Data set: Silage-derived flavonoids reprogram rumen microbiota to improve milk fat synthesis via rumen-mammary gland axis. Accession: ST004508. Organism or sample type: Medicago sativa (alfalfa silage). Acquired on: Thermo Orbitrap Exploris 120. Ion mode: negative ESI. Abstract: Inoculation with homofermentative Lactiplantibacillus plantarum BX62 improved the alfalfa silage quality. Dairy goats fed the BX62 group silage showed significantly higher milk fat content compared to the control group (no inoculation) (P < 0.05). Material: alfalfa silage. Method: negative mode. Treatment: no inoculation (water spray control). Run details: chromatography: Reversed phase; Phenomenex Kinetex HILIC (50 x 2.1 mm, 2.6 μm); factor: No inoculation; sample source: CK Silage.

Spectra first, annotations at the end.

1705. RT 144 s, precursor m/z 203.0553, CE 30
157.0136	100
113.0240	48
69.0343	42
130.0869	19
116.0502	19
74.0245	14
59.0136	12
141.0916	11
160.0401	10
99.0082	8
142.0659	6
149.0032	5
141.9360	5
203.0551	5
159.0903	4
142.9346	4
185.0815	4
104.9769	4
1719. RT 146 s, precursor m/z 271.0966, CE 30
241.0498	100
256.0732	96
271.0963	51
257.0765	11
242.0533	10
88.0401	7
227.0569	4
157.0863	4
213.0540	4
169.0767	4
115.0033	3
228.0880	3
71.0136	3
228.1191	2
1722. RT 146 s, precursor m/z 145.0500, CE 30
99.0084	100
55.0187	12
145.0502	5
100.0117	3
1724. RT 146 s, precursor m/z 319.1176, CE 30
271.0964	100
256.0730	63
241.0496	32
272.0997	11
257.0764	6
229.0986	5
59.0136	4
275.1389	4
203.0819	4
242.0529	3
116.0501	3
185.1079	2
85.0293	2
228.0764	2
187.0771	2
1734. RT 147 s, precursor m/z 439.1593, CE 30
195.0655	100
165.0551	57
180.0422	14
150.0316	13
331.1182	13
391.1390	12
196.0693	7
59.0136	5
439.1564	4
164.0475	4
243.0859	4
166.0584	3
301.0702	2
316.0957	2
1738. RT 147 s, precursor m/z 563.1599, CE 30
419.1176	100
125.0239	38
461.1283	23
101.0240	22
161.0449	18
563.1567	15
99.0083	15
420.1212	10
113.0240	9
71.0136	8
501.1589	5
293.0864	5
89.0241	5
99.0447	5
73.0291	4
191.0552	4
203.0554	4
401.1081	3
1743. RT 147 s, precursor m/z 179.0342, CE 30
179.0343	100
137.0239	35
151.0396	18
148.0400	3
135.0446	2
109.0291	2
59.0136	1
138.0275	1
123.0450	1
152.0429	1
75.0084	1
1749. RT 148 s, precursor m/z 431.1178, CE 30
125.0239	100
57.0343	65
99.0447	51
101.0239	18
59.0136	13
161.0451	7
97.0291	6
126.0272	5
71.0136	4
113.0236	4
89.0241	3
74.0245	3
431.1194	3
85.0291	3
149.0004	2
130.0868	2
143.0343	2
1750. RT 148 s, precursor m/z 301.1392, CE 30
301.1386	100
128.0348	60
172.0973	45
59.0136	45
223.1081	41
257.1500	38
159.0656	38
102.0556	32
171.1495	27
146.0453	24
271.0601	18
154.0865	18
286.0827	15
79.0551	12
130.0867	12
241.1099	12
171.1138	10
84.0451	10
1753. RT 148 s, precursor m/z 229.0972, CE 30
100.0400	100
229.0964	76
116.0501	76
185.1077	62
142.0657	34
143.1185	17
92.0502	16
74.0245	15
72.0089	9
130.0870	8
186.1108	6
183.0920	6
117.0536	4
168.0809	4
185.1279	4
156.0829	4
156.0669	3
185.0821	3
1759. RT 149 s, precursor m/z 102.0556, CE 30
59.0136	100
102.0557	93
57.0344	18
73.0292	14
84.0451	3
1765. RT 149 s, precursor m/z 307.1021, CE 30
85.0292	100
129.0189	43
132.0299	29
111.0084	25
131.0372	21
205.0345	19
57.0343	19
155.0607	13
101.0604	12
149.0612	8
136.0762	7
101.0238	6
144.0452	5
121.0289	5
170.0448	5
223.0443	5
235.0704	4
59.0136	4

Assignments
1705 (203.0553): Ion formula C8H11O6-; adduct and structure open.
Peaks: 59.0136 = C2H3O2- | 69.0343 = C4H5O- | 99.0082 = C4H3O3- | 113.0240 = C5H5O3- | 157.0136 = C6H5O5- | 203.0551 = precursor
1719 (271.0966): Ion C16H15O4-, likely [M-H]- of C16H16O4; structure open.
Peaks: 241.0498 = C14H9O4- | 256.0732 = C15H12O4-• | 271.0963 = precursor
1722 (145.0500): Ion formula C6H9O4-; adduct and structure open.
Peaks: 55.0187 = C3H3O- | 99.0084 = C4H3O3- | 145.0502 = precursor
1724 (319.1176): Ion C17H19O6-, likely [M-H]- of C17H20O6; structure open.
Peaks: 59.0136 = C2H3O2- | 241.0496 = C14H9O4- | 256.0730 = C15H12O4-• | 271.0964 = C16H15O4-
Structure candidates for C17H20O6 [M-H]-, most likely first: 0.46 1,2-bis(3-methoxy-4-oxidanyl-phenyl)propane-1,3-diol, COc1cc(C(O)C(CO)c2ccc(O)c(OC)c2)ccc1O | 0.05 2,2-bis(4-hydroxy-3-methoxyphenyl)propane-1,3-diol, COc1cc(C(CO)(CO)c2ccc(O)c(OC)c2)ccc1O | 0.04 guaiacylglycerol-beta-guaiacyl ether, COc1cc(C(O)C(CO)Oc2ccccc2OC)ccc1O | 0.04 COc1cc(C(CO)C(O)c2ccc(O)c(CO)c2)ccc1O | 0.41 other
1734 (439.1593): Ion formula C21H27O10-; adduct and structure open.
Peaks: 59.0136 = C2H3O2- | 150.0316 = C8H6O3-• | 165.0551 = C9H9O3- | 180.0422 = C9H8O4-• | 195.0655 = C10H11O4- | 331.1182 = C18H19O6- | 391.1390 = C20H23O8- | 439.1564 = precursor
1738 (563.1599): Ion formula C23H31O16-; adduct and structure open.
Peaks: 71.0136 = C3H3O2- | 73.0291 = C3H5O2- | 89.0241 = C3H5O3- | 99.0083 = C4H3O3- | 99.0447 = C5H7O2- | 101.0240 = C4H5O3- | 113.0240 = C5H5O3- | 125.0239 = C6H5O3- | 161.0449 = C6H9O5- | 191.0552 = C7H11O6- | 293.0864 = C11H17O9- | 419.1176 = C17H23O12- | 461.1283 = C19H25O13- | 501.1589 = C22H29O13- | 563.1567 = precursor
1743 (179.0342): Ion formula C9H7O4-; adduct and structure open. May be an in-source fragment.
Peaks: 59.0136 = C2H3O2- | 109.0291 = C6H5O2- | 135.0446 = C8H7O2- | 137.0239 = C7H5O3- | 151.0396 = C8H7O3- | 179.0343 = precursor
1749 (431.1178): C18H24O12, seen as [M-H]-. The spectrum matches Licoagroside B, o1ccc(=O)c(OC2OC(COC(=O)CC(C)(O)CC(=O)O)C(O)C(O)C2O)c1C (MSI level 2). A positional isomer or stereoisomer could give the same spectrum. (Lipids and lipid-like molecules > Saccharolipids).
Peaks: 57.0343 = C3H5O- | 59.0136 = C2H3O2- | 71.0136 = C3H3O2- | 97.0291 = C5H5O2- | 99.0447 = C5H7O2- | 101.0239 = C4H5O3- | 113.0236 = C5H5O3- | 125.0239 = C6H5O3- | 161.0451 = C6H9O5- | 431.1194 = precursor
1750 (301.1392): Ion C13H21N2O6-, likely [M-H]- of C13H22N2O6; structure open.
Peaks: 59.0136 = C2H3O2- | 79.0551 = C6H7- | 84.0451 = C4H6NO- | 102.0556 = C4H8NO2- | 128.0348 = C5H6NO3- | 130.0867 = C6H12NO2- | 146.0453 = C5H8NO4- | 154.0865 = C8H12NO2- | 159.0656 = C7H11O4- | 171.1138 = C8H15N2O2- | 171.1495 = C9H19N2O- | 172.0973 = C8H14NO3- | 223.1081 = C11H15N2O3- | 257.1500 = C12H21N2O4- | 301.1386 = precursor
1753 (229.0972): [M-H]-, C13H14N2O2, CC1NC(C(=O)O)Cc2c1[nH]c1ccccc21, Tetrahydroharman-3-carboxylic acid [level 2]. Class: Alkaloids and derivatives / Harmala alkaloids.
Peaks: 72.0089 = C2H2NO2- | 74.0245 = C2H4NO2- glycinate | 92.0502 = C6H6N- | 100.0400 = C4H6NO2- | 116.0501 = C8H6N- | 142.0657 = C10H8N- | 168.0809 = C12H10N- | 183.0920 = C12H11N2- | 185.1077 = C12H13N2- | 229.0964 = precursor
1759 (102.0556): Ion formula C4H8NO2-; adduct and structure open.
Peaks: 57.0344 = C3H5O- | 59.0136 = C2H3O2- | 73.0292 = C3H5O2- | 102.0557 = precursor
1765 (307.1021): Ion C12H19O9-, likely [M-H]- of C12H20O9; structure open.
Peaks: 57.0343 = C3H5O- | 59.0136 = C2H3O2- | 85.0292 = C4H5O2- | 101.0238 = C4H5O3- | 101.0604 = C5H9O2- | 111.0084 = C5H3O3- | 121.0289 = C7H5O2- | 129.0189 = C5H5O4- | 205.0345 = C7H9O7- | 223.0443 = C7H11O8-
